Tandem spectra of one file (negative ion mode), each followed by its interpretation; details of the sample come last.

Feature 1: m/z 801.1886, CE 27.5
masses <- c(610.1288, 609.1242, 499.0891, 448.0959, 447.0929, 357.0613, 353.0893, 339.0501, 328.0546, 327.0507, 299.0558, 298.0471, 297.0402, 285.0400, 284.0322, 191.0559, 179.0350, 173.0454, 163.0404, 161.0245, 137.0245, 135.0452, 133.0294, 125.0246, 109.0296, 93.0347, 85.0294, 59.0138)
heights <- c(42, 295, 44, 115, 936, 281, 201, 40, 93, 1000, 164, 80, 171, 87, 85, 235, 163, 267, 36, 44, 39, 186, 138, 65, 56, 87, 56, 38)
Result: The ion is C37H37O20-. Class: Flavonoids.

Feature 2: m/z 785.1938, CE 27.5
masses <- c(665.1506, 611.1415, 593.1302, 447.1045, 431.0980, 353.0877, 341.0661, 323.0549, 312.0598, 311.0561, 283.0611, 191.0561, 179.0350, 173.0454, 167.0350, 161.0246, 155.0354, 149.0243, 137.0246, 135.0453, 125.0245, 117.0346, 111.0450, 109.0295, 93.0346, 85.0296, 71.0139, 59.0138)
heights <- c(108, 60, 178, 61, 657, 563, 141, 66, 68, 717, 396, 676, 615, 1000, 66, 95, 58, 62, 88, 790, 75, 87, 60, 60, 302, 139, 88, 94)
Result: The ion is C37H37O19-.

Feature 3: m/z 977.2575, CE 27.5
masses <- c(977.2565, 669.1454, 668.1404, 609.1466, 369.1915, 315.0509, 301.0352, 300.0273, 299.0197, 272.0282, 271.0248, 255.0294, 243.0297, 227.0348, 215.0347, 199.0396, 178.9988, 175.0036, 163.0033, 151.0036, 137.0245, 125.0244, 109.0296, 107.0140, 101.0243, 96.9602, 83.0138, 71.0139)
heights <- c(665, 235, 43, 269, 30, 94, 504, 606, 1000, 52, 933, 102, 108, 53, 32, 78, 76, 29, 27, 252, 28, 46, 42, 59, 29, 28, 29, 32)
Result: Likely formula C44H50O25 ([M-H]-, ion C44H49O25-). Class: Flavonoids.

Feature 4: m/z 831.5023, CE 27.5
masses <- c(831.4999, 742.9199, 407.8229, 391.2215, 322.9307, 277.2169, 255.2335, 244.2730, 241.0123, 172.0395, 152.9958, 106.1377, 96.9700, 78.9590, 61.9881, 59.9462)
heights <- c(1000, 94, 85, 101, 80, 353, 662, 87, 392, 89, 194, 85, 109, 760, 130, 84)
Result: phosphatidylinositol; PI 16:0_18:3; C43H77O13P; [M-H]-.

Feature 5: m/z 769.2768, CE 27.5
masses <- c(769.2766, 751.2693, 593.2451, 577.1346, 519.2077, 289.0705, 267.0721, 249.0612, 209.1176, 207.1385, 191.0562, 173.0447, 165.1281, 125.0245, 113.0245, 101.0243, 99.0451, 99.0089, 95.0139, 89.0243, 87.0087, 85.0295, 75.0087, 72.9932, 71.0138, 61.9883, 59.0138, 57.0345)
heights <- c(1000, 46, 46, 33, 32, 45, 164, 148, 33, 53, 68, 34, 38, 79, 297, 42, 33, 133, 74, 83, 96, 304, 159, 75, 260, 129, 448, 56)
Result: The ion is C32H49O21-.

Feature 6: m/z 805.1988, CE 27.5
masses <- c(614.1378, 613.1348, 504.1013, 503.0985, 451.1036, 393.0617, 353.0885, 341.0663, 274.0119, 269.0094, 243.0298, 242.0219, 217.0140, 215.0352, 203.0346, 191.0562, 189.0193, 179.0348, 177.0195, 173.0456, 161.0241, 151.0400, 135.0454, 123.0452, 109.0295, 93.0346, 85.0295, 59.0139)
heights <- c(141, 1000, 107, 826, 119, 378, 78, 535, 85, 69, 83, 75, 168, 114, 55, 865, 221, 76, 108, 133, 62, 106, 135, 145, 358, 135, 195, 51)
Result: Likely formula C40H38O18 ([M-H]-, ion C40H37O18-).

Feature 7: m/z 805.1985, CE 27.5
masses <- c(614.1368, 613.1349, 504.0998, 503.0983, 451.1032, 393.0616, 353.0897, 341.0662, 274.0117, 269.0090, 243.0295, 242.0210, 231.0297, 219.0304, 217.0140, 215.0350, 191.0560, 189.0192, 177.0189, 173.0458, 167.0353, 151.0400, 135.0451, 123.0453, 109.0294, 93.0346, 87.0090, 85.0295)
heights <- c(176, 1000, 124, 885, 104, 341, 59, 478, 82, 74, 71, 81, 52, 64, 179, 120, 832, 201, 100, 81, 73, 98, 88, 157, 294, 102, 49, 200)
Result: Likely formula C40H38O18 ([M-H]-, ion C40H37O18-).

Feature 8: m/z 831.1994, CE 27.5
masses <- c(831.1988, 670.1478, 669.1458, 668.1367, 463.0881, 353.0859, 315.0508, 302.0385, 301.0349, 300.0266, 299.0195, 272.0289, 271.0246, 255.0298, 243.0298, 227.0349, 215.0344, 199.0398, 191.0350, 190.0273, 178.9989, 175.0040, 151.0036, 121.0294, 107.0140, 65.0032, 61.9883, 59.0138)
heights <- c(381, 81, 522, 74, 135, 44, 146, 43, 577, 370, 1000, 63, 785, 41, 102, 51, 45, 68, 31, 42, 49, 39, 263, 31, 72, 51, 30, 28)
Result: Likely formula C38H40O21 ([M-H]-, ion C38H39O21-). Class: Flavonoids.
Structure candidates for C38H40O21 [M-H]-, most likely first: 18% COc1cc(C=CC(=O)OCC2OC(Oc3cc(O)c4c(=O)c(OC5OC(CO)C(O)C(O)C5O)c(-c5ccc(O)c(O)c5)oc4c3)C(O)C(O)C2O)cc(OC)c1O (in silico) | 82% none of these

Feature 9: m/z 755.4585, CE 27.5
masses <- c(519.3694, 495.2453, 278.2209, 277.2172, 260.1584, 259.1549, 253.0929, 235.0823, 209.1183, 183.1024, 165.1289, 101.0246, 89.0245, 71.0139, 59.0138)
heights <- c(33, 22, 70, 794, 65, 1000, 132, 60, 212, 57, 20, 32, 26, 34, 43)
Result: Precursor ion composition C40H67O13-; no structure assigned.

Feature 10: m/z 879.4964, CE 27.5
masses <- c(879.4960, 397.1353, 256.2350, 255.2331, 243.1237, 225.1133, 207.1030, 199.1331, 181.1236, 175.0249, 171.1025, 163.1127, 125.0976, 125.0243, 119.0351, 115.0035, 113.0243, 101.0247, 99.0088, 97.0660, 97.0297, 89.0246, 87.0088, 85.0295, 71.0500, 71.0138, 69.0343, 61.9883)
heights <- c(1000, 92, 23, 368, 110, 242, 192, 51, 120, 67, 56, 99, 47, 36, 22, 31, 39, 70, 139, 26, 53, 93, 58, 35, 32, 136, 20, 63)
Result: The ion is C43H75O18-.

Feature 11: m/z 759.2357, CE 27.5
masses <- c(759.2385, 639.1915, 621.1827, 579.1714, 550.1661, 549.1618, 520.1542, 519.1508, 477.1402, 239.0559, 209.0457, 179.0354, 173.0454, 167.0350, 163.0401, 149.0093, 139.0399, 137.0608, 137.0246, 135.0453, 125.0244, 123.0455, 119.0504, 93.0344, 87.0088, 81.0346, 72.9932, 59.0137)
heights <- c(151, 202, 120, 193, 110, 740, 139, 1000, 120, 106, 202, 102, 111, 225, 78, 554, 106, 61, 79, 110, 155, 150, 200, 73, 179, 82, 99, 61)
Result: Likely formula C33H44O20 ([M-H]-, ion C33H43O20-).

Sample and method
Source given for the study: Tamarindus indica
Instrument: Q Exactive
Title: Reference metabolome of Tamarindus indica, several tissues, redundant spectra removed
